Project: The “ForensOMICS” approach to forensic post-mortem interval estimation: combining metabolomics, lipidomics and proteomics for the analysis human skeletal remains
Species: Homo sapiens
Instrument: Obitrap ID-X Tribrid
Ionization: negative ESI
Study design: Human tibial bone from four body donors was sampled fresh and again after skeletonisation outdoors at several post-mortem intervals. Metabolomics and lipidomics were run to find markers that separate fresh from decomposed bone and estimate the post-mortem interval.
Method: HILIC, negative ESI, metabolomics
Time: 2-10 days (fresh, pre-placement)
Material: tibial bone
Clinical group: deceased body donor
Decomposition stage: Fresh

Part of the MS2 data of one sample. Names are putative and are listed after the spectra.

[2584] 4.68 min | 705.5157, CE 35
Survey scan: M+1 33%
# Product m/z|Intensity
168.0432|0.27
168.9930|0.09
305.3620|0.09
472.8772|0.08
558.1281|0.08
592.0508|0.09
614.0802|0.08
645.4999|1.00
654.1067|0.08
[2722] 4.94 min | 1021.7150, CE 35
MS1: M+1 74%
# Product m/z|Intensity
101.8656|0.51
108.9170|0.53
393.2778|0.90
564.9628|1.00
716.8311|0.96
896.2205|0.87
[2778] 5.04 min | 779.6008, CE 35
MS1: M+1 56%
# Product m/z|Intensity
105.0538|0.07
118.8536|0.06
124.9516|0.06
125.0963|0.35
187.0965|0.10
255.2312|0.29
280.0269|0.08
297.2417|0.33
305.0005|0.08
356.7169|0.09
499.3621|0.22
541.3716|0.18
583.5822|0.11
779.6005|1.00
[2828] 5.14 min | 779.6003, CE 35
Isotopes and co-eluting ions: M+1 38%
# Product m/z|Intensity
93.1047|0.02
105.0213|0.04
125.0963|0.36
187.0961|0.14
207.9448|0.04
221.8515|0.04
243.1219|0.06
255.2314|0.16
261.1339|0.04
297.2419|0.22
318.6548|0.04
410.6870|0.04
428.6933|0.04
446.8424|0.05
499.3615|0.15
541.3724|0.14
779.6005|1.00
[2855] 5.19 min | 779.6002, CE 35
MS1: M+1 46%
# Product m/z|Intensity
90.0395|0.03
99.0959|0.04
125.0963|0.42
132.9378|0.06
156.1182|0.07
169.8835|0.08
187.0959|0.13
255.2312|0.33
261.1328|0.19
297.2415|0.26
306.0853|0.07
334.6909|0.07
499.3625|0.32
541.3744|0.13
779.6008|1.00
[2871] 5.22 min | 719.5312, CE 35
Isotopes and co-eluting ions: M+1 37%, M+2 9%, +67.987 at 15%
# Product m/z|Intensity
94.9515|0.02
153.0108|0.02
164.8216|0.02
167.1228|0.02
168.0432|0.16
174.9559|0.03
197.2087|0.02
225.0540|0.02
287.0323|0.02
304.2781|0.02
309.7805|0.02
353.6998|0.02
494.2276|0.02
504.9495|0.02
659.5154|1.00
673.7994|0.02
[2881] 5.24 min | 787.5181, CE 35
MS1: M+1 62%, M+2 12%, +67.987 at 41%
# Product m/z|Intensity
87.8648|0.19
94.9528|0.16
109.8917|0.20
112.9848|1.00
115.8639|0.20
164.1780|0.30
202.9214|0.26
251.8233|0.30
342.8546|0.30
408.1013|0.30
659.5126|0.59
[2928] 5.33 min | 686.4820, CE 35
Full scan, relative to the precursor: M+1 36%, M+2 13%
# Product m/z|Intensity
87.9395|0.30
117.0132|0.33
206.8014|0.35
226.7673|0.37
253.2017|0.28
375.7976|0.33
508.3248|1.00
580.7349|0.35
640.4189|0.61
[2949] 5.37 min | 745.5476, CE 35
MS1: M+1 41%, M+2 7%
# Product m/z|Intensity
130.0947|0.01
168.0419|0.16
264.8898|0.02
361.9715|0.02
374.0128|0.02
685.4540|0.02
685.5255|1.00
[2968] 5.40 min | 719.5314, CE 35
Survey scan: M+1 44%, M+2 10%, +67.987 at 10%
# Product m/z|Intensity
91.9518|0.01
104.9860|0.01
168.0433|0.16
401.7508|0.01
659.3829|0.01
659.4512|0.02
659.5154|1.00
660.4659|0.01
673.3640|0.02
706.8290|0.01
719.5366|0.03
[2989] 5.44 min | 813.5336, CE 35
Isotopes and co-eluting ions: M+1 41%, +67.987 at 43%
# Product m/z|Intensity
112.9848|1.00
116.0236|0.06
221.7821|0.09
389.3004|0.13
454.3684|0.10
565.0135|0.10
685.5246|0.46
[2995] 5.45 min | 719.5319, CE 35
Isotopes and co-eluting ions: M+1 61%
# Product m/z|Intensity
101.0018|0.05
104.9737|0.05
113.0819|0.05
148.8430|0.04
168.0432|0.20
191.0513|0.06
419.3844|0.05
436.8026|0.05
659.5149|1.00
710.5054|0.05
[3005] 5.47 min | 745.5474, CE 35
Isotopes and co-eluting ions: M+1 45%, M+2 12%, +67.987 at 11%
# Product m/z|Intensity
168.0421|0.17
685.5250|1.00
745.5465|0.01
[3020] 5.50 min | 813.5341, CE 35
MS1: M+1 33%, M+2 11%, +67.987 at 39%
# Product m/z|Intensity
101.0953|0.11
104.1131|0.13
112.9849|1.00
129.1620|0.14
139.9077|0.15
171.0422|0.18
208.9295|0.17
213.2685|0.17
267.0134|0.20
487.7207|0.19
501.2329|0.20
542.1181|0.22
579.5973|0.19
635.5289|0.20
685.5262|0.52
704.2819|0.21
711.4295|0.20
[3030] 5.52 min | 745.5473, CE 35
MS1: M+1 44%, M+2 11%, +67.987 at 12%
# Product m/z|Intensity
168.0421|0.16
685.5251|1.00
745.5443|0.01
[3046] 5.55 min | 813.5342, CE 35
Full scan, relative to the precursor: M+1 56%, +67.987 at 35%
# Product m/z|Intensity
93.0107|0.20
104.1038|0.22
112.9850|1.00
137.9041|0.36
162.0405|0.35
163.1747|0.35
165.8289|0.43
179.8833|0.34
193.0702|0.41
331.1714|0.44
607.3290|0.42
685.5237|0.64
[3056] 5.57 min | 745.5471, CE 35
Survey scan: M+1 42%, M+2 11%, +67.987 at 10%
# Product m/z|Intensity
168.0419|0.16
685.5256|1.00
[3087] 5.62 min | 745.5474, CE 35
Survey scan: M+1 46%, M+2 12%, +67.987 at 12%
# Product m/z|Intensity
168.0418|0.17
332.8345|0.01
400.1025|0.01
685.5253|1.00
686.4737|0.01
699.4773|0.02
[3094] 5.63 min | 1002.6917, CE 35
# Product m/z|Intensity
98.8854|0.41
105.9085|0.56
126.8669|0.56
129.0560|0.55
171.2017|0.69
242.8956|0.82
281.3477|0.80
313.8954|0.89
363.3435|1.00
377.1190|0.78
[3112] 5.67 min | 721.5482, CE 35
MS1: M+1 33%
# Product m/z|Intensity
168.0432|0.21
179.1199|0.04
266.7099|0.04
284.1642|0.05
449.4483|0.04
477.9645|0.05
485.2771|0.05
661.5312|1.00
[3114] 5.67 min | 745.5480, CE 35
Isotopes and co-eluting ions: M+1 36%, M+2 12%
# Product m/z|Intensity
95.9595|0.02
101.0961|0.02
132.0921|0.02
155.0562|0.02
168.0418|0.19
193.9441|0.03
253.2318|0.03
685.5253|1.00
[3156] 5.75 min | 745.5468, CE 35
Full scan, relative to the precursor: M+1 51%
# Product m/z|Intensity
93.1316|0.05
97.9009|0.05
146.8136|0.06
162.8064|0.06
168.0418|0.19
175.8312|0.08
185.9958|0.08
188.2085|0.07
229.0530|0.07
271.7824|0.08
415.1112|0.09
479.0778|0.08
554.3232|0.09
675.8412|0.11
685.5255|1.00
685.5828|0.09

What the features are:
2584 (705.5157): SM 31:1;O2, C36H73N2O6P, [M+HCOO]-; sphingomyelin by its class-specific fragments.
2722 (1021.7150): No annotation.
2778 (779.6008): Ion C46H83O9-, likely [M-H]- of C46H84O9; structure open. Estimated probability 0.94.
Assigned peaks: m/z 105.0538 C4H9O3- | m/z 125.0963 C8H13O- | m/z 187.0965 C9H15O4- | m/z 255.2312 C16H31O2- | m/z 297.2417 C18H33O3- | m/z 499.3621 C28H51O7- | m/z 541.3716 C30H53O8- | m/z 583.5822 C41H75O- | m/z 779.6005 C46H83O9- (precursor)
2828 (779.6003): Ion C46H83O9-, likely [M-H]- of C46H84O9; structure open. Estimated probability 0.96.
Assigned peaks: m/z 125.0963 C8H13O- | m/z 187.0961 C9H15O4- | m/z 243.1219 C12H19O5- | m/z 255.2314 C16H31O2- | m/z 261.1339 C12H21O6- | m/z 297.2419 C18H33O3- | m/z 499.3615 C28H51O7- | m/z 541.3724 C30H53O8- | m/z 779.6005 C46H83O9- (precursor)
2855 (779.6002): Ion C46H83O9-, likely [M-H]- of C46H84O9; structure open.
Assigned peaks: m/z 125.0963 C8H13O- | m/z 187.0959 C9H15O4- | m/z 255.2312 C16H31O2- | m/z 261.1328 C12H21O6- | m/z 297.2415 C18H33O3- | m/z 499.3625 C28H51O7- | m/z 541.3744 C30H53O8- | m/z 779.6008 C46H83O9- (precursor)
2871 (719.5312): [M+HCOO]- of SM 32:1;O2, C37H75N2O6P (rule-based lipid annotation).
2881 (787.5181): The ion is C39H77N2NaO10P-. Another ion of the same compound would help confirm this.
Assigned peaks: m/z 94.9528 O4P- | m/z 112.9848 C2H2NaO4- | m/z 202.9214 CO10P-
2928 (686.4820): Not annotated.
2949 (745.5476): SM 34:2;O2, C39H77N2O6P, [M+HCOO]-; sphingomyelin by its class-specific fragments.
Assigned peaks: m/z 168.0419 C4H11NO4P- | m/z 685.5255 C38H74N2O6P- loss of C2H4O2
2968 (719.5314): SM 32:1;O2, C37H75N2O6P, [M+HCOO]-; sphingomyelin by its class-specific fragments. Sum composition; the individual chains are not resolved.
2989 (813.5336): The ion is C41H79N2NaO10P-. Another ion of the same compound would help confirm this.
Assigned peaks: m/z 112.9848 C2H2NaO4-
2995 (719.5319): [M+HCOO]- of SM 32:1;O2, C37H75N2O6P (rule-based lipid annotation). Sum composition; the individual chains are not resolved.
Assigned peaks: m/z 101.0018 H6O4P- | m/z 104.9737 C2H2O3P- | m/z 659.5149 C36H72N2O6P- loss of C2H4O2
3005 (745.5474): [M+HCOO]- of SM 34:2;O2, C39H77N2O6P. Estimated probability 0.95.
Assigned peaks: m/z 168.0421 C4H11NO4P- | m/z 685.5250 C38H74N2O6P- loss of C2H4O2 | m/z 745.5465 C40H78N2O8P- (precursor)
3020 (813.5341): The ion is C41H79N2NaO10P-. Another ion of the same compound would help confirm this. Estimated probability 0.97.
Assigned peaks: m/z 101.0953 C6H13O- | m/z 112.9849 C2H2NaO4- | m/z 501.2329 C21H39N2NaO8P- | m/z 711.4295 C35H65N2NaO9P-
3030 (745.5473): [M+HCOO]- of SM 34:2;O2, C39H77N2O6P.
Assigned peaks: m/z 168.0421 C4H11NO4P- | m/z 685.5251 C38H74N2O6P- loss of C2H4O2 | m/z 745.5443 C40H78N2O8P- (precursor)
3046 (813.5342): The ion is C41H79N2NaO10P-. Another ion of the same compound would help confirm this. Estimated probability 0.97.
Assigned peaks: m/z 112.9850 C2H2NaO4- | m/z 162.0405 C5H8NO5-
3056 (745.5471): [M+HCOO]- of SM 34:2;O2, C39H77N2O6P. Estimated probability 0.95.
Assigned peaks: m/z 168.0419 C4H11NO4P- | m/z 685.5256 C38H74N2O6P- loss of C2H4O2
3087 (745.5474): sphingomyelin; SM 34:2;O2; C39H77N2O6P; [M+HCOO]-.
Assigned peaks: m/z 168.0418 C4H11NO4P- | m/z 685.5253 C38H74N2O6P- loss of C2H4O2
3094 (1002.6917): No annotation.
3112 (721.5482): SM 32:0;O2, C37H77N2O6P, [M+HCOO]-; sphingomyelin by its class-specific fragments.
3114 (745.5480): Level 3: SM 34:2;O2 | C39H77N2O6P | [M+HCOO]-.
Assigned peaks: m/z 168.0418 C4H11NO4P- | m/z 685.5253 C38H74N2O6P- loss of C2H4O2
3156 (745.5468): Lipid: SM 34:2;O2 (C39H77N2O6P, [M+HCOO]-).
Assigned peaks: m/z 168.0418 C4H11NO4P- | m/z 185.9958 C6H5NO4P- | m/z 685.5255 C38H74N2O6P- loss of C2H4O2
